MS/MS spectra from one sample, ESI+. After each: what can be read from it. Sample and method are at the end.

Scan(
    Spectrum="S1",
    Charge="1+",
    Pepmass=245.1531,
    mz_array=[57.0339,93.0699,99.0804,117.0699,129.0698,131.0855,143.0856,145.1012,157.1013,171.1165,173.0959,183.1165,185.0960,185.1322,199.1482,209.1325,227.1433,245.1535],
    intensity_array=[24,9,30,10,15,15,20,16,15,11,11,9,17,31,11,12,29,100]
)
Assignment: Composition C16H21O2+; not identified further. (p = 1.00). Eluted at 191 s.

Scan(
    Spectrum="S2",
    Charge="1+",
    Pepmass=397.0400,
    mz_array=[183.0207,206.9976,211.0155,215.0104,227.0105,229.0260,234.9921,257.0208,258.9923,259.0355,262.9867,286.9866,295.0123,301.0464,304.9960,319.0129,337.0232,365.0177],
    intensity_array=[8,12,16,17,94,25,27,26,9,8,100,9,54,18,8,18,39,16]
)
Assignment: No confident match or formula. Eluted at 187 s.

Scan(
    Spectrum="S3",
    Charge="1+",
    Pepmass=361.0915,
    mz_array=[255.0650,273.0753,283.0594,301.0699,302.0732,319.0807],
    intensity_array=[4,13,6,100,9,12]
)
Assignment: Composition C18H17O8+; not identified further. (p = 1.00). Eluted at 186 s.

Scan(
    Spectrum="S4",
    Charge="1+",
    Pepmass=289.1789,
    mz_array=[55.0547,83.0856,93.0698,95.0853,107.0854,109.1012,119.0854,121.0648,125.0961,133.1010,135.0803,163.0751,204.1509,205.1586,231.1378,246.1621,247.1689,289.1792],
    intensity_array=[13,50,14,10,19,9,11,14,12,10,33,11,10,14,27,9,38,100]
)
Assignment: Composition C18H25O3+; not identified further. (p = 1.00). Eluted at 189 s.

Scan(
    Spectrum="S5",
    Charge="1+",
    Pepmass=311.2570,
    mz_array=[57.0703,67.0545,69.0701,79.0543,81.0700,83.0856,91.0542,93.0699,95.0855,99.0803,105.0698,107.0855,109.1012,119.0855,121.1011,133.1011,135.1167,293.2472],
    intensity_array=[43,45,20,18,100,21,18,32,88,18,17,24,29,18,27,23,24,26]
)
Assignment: Composition C19H35O3+; not identified further. (p = 1.00). Eluted at 188 s.

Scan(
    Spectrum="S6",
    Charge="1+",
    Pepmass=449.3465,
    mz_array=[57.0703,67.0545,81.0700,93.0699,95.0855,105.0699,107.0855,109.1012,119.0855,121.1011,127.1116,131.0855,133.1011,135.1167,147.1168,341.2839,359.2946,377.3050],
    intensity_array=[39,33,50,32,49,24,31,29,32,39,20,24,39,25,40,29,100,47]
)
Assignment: Composition C24H49O7+; not identified further. Another ion of the same compound would help confirm this. (p = 0.95). Eluted at 189 s.

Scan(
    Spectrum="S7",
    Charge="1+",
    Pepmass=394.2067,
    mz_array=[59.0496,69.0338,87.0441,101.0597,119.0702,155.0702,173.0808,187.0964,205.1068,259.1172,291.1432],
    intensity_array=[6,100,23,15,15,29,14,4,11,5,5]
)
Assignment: Ion C17H32NO9+, likely [M+NH4]+ of C17H28O9; structure open. Likely class: Carboxylic acids and derivatives. (p = 0.97). Eluted at 185 s.
Chance of each structure for C17H28O9 [M+NH4]+: COC(=O)CC(C)OC(=O)CC(C)OC(=O)CC(C)OC(=O)CC(C)O (in silico) (18%); not listed (82%)

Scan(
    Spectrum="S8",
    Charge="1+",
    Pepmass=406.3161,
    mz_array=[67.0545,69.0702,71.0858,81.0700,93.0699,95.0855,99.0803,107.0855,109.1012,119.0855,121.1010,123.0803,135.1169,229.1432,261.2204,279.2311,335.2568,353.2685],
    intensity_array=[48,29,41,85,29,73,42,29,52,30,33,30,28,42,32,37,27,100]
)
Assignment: Ion C21H44NO6+, likely [M+NH4]+ of C21H40O6; structure open. Likely class: Fatty Acyls. (p = 0.97). Eluted at 187 s.

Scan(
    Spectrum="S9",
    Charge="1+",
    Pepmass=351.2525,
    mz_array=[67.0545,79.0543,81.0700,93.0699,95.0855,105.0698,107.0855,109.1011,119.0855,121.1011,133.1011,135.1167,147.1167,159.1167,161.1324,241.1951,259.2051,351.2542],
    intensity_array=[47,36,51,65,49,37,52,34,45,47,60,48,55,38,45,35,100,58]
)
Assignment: Composition C21H35O4+; not identified further. (p = 1.00). Eluted at 189 s.

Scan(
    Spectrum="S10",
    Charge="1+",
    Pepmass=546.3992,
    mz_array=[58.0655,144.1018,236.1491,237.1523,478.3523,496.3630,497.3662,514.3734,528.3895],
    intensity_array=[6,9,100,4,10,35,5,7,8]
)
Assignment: C29H56NO8+ fits the precursor and fragments; [M+H]+ of C29H55NO8. Structure not assigned. Eluted at 186 s.

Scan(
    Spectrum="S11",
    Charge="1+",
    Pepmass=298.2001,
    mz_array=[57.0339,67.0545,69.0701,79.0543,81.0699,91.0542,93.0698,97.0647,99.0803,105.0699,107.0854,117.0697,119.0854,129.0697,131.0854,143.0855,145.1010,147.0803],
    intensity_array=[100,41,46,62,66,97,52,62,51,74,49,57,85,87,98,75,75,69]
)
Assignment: Composition C16H28NO4+; not identified further. (p = 0.99). Eluted at 191 s.

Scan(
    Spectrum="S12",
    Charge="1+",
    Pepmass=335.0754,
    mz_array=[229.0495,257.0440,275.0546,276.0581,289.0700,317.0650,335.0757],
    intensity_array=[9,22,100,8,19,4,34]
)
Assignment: Ion C16H15O8+, likely [M+H]+ of C16H14O8; structure open. (p = 0.97). Eluted at 190 s.

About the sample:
Source given for the study: environmental samples
Acquired on: Q Exactive
Preparation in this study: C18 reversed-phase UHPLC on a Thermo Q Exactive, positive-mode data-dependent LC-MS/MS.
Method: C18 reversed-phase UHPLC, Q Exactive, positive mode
Data set: EMP 500 Metabolomics
